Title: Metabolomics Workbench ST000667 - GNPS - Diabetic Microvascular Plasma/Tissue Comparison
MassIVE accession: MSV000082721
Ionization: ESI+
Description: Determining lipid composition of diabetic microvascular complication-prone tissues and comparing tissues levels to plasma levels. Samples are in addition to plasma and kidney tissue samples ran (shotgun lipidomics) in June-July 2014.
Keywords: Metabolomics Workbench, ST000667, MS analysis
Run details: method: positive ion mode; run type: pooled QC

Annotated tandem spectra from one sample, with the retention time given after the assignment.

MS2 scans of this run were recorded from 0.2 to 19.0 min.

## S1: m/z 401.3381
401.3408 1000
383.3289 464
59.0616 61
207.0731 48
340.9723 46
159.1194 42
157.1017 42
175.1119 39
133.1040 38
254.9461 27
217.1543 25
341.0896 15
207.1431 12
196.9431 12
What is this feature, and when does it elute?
Ion formula C27H45O2+; adduct and structure open. Likely class: Steroids and steroid derivatives. Retention time: 3.5 min.
Peak assignments: 401.3408 = precursor; 383.3289 = C27H43O+; 175.1119 = C12H15O+; 157.1017 = C12H13+

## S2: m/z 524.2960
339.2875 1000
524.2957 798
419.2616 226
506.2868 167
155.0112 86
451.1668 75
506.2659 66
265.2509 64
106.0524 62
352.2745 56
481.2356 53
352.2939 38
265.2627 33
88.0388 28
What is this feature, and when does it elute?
Level 3: C24H46NO9P | [M+H]+ | LPS 18:1 or isomer. Class: lysophosphatidylserine. Retention time: 1.5 min.
Peak assignments: 524.2957 = precursor; 506.2868 = C24H45NO8P+; 339.2875 = C21H39O3+; 265.2509 = C18H33O+; 155.0112 = C3H8O5P+; 88.0388 = C3H6NO2+

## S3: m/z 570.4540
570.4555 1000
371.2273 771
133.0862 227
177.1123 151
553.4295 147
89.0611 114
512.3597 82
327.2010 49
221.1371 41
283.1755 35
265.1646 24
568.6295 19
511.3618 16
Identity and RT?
Ion C29H64NO9+, likely [M+NH4]+ of C29H60O9; structure open. Likely class: Organooxygen compounds. Retention time: 2.0 min.
Peak assignments: 570.4555 = precursor; 553.4295 = C29H61O9+; 371.2273 = C16H35O9+; 327.2010 = C14H31O8+; 283.1755 = C12H27O7+; 221.1371 = C10H21O5+; 177.1123 = C8H17O4+; 133.0862 = C6H13O3+
Candidates for C29H60O9 [M+NH4]+, with the chance of each: CCCCCCCCCCCC(C)OCCOCCOCCOCCOCCOCCOCCOCCO 23%; CCCCCCCCCCCCCOCCOCCOCCOCCOCCOCCOCCOCCO 6%; CCCCCCC(CCCCCC)OCCOCCOCCOCCOCCOCCOCCOCCO (in silico) 3%; something else 68%

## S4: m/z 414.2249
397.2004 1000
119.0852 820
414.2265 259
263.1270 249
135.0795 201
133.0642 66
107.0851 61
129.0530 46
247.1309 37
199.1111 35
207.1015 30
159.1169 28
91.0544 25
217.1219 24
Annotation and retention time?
Ion formula C24H32NO5+; adduct and structure open. Retention time: 0.9 min.
Peak assignments: 414.2265 = precursor; 397.2004 = C24H29O5+; 263.1270 = C15H19O4+; 135.0795 = C9H11O+; 133.0642 = C9H9O+; 119.0852 = C9H11+; 107.0851 = C8H11+

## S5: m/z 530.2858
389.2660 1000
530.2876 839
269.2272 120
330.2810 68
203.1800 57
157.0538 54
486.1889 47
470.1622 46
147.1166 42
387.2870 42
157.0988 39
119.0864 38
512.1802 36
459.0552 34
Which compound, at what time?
Ion formula C26H45NO8P+; adduct and structure open. Likely class: Glycerophospholipids. Retention time: 1.5 min.
Peak assignments: 530.2876 = precursor; 389.2660 = C24H37O4+; 387.2870 = C25H39O3+; 330.2810 = C22H36NO+; 269.2272 = C20H29+; 203.1800 = C15H23+; 147.1166 = C11H15+

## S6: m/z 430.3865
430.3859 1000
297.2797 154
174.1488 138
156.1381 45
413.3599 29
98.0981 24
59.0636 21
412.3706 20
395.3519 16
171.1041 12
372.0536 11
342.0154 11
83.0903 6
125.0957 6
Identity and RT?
Ion formula C25H52NO4+; adduct and structure open. Likely class: Fatty Acyls. Retention time: 4.2 min.
Peak assignments: 430.3859 = precursor; 413.3599 = C25H49O4+; 395.3519 = C25H47O3+; 297.2797 = C19H37O2+; 174.1488 = C9H20NO2+; 156.1381 = C9H18NO+; 125.0957 = C8H13O+

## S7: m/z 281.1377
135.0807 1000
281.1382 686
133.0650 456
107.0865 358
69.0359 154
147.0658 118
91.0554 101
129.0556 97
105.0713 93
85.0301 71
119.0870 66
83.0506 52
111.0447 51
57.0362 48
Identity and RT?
Ion formula C15H21O5+; adduct and structure open. Retention time: 0.7 min.
Peak assignments: 281.1382 = precursor; 147.0658 = C6H11O4+; 135.0807 = C9H11O+; 133.0650 = C9H9O+; 129.0556 = C6H9O3+; 111.0447 = C6H7O2+; 107.0865 = C8H11+; 91.0554 = C7H7+

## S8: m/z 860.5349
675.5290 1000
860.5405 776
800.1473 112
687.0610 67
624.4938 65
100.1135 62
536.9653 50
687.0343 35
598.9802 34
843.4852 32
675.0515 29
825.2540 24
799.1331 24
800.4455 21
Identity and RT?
PS 42:8, C48H78NO10P, [M+H]+; phosphatidylserine by its class-specific fragments. Retention time: 5.6 min.

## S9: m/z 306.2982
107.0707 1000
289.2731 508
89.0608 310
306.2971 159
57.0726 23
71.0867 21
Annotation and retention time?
Ion C17H40NO3+, likely [M+NH4]+ of C17H36O3; structure open. Likely class: Organooxygen compounds. Retention time: 2.4 min.
Peak assignments: 306.2971 = precursor; 289.2731 = C17H37O3+; 107.0707 = C4H11O3+
Candidates for C17H36O3 [M+NH4]+, with the chance of each: 2-(2-tridecoxyethoxy)ethanol, CCCCCCCCCCCCCOCCOCCO 44%; 2-[2-(11-methyldodecoxy)ethoxy]ethanol, CC(C)CCCCCCCCCCOCCOCCO 3%; something else 53%

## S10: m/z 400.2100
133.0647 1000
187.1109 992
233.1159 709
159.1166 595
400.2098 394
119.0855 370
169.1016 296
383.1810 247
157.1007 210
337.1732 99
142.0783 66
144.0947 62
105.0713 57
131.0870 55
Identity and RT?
Ion C23H30NO5+, likely [M+NH4]+ of C23H26O5; structure open. Retention time: 1.1 min.
Peak assignments: 400.2098 = precursor; 233.1159 = C14H17O3+; 187.1109 = C13H15O+; 169.1016 = C13H13+; 159.1166 = C12H15+; 157.1007 = C12H13+; 133.0647 = C9H9O+; 119.0855 = C9H11+

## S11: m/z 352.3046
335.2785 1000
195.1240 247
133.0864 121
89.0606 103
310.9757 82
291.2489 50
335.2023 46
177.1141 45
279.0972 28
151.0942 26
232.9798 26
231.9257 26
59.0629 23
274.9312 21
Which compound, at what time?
Ion C18H42NO5+, likely [M+NH4]+ of C18H38O5; structure open. Likely class: Organooxygen compounds. Retention time: 1.2 min.
Peak assignments: 335.2785 = C18H39O5+; 195.1240 = C8H19O5+
Candidates for C18H38O5 [M+NH4]+, with the chance of each: 2-[2-[2-(2-decoxyethoxy)ethoxy]ethoxy]ethanol, CCCCCCCCCCOCCOCCOCCOCCO 49%; 2-[2-[2-[2-(8-methylnonoxy)ethoxy]ethoxy]ethoxy]ethanol, CC(C)CCCCCCCOCCOCCOCCOCCO 4%; something else 47%

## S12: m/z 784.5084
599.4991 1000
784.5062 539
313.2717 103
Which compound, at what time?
Ion formula C42H75NO10P+; adduct and structure open. Likely class: Glycerophospholipids. Retention time: 5.5 min.
Peak assignments: 784.5062 = precursor; 313.2717 = C19H37O3+

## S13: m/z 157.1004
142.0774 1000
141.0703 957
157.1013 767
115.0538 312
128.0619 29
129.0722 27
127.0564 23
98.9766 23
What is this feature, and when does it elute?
Ion formula C12H13+; adduct and structure open. Retention time: 1.6 min.
Peak assignments: 157.1013 = precursor; 141.0703 = C11H9+; 115.0538 = C9H7+

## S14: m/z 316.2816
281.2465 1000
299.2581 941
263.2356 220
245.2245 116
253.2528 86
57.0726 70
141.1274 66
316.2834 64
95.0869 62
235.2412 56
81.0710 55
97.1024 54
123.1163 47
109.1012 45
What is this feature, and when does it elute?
Ion C18H38NO3+, likely [M+NH4]+ of C18H34O3; structure open. Likely class: Fatty Acyls. Retention time: 1.1 min.
Peak assignments: 316.2834 = precursor; 299.2581 = C18H35O3+; 281.2465 = C18H33O2+; 263.2356 = C18H31O+; 253.2528 = C17H33O+; 245.2245 = C18H29+; 235.2412 = C17H31+; 141.1274 = C9H17O+; 123.1163 = C9H15+; 109.1012 = C8H13+; 97.1024 = C7H13+; 81.0710 = C6H9+
Candidates for C18H34O3 [M+NH4]+, with the chance of each: 10-Oxooctadecanoic acid, CCCCCCCCC(=O)CCCCCCCCC(=O)O 19%; FA 18:1+1O, CCCCCCCCC1OC1CCCCCCCC(=O)O 13%; 9-Oxooctadecanoic acid, CCCCCCCCCC(=O)CCCCCCCC(=O)O 10%; 8-oxo-octadecanoic acid, CCCCCCCCCCC(=O)CCCCCCC(=O)O 3%; 12-Oxooctadecanoic acid, CCCCCCC(=O)CCCCCCCCCCC(=O)O 3%; something else 52%

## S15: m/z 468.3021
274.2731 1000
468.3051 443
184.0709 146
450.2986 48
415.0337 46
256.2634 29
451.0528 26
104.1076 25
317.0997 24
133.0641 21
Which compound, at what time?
Ion formula C22H47NO7P+; adduct and structure open. Likely class: Glycerophospholipids. Retention time: 1.1 min.
Peak assignments: 468.3051 = precursor; 450.2986 = C22H45NO6P+; 274.2731 = C16H36NO2+

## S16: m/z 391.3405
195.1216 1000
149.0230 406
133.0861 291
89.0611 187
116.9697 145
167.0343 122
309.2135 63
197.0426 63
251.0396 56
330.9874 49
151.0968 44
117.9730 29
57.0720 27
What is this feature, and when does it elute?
Ion C22H47O5+, likely [M+H]+ of C22H46O5; structure open. Likely class: Organooxygen compounds. Retention time: 2.7 min.
Peak assignments: 195.1216 = C8H19O5+; 151.0968 = C6H15O4+
Candidates for C22H46O5 [M+H]+, with the chance of each: 2-[2-[2-(2-tetradecoxyethoxy)ethoxy]ethoxy]ethanol, CCCCCCCCCCCCCCOCCOCCOCCOCCO 38%; CCCCCCCCCCCCC(C)OCCOCCOCCOCCO (in silico) 3%; something else 59%

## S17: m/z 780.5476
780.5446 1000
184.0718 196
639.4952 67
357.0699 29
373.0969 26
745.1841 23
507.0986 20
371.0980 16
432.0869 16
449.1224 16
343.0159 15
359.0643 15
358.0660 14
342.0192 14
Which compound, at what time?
Fragments are those of a phosphatidylcholine. Mass fits PC 36:5, C44H78NO8P, as [M+H]+. Retention time: 5.5 min.
Peak assignments: 780.5446 = precursor; 184.0718 = C5H15NO4P+

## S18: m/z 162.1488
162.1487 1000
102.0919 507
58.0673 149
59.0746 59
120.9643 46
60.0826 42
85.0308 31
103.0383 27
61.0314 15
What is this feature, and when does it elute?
Ion formula C8H20NO2+; adduct and structure open. Retention time: 0.4 min.
Peak assignments: 162.1487 = precursor; 102.0919 = C5H12NO+
Candidates for C8H20NO2 [M]+, with the chance of each: CCCOC(O)C[N+](C)(C)C (in silico) 14%; CC(C)OC(O)C[N+](C)(C)C (in silico) 7%; 2,4-dihydroxypentyl(trimethyl)azanium, CC(O)CC(O)C[N+](C)(C)C 4%; something else 75%

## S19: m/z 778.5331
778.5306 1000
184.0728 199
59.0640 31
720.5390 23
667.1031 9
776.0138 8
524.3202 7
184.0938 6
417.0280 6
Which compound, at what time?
Fragments are those of a phosphatidylcholine. Mass fits PC 36:6, C44H76NO8P, as [M+H]+. Retention time: 5.3 min.
Peak assignments: 778.5306 = precursor; 184.0728 = C5H15NO4P+
